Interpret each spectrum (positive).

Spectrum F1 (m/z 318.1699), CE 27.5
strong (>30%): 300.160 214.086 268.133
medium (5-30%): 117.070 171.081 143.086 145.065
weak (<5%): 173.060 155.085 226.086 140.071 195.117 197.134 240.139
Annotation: Ion formula C18H24NO4+; adduct and structure open. Likely class: Benzene and substituted derivatives. (p = 1.00).
Assigned peaks: 300.160 C18H22NO3+ loss of H2O; 268.133 C17H18NO2+ loss of CH6O2; 214.086 C13H12NO2+; 173.060 C11H9O2+; 171.081 C12H11O+; 145.065 C10H9O+; 143.086 C11H11+; 117.070 C9H9+

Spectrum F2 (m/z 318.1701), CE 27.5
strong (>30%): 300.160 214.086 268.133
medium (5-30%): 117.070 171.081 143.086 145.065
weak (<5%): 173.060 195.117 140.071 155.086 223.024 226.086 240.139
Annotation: Ion formula C18H24NO4+; adduct and structure open. Likely class: Benzene and substituted derivatives. (p = 1.00).
Assigned peaks: 300.160 C18H22NO3+ loss of H2O; 268.133 C17H18NO2+ loss of CH6O2; 214.086 C13H12NO2+; 173.060 C11H9O2+; 171.081 C12H11O+; 145.065 C10H9O+; 143.086 C11H11+; 117.070 C9H9+

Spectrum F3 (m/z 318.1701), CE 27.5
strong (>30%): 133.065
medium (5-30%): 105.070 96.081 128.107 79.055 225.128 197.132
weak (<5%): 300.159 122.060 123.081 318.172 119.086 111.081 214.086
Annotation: Ion formula C18H24NO4+; adduct and structure open. (p = 0.99).
Assigned peaks: 318.172 C18H24NO4+ (precursor); 300.159 C18H22NO3+ loss of H2O; 225.128 C16H17O+ loss of C2H7NO3; 197.132 C15H17+; 133.065 C9H9O+; 128.107 C7H14NO+; 123.081 C8H11O+; 122.060 C7H8NO+; 119.086 C9H11+; 105.070 C8H9+; 96.081 C6H10N+; 79.055 C6H7+

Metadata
Organism listed for the study: Adiantum capillus-veneris
Acquired on: Q Exactive
Project: Reference metabolome of Adiantum capillus-veneris, several tissues, redundant spectra removed
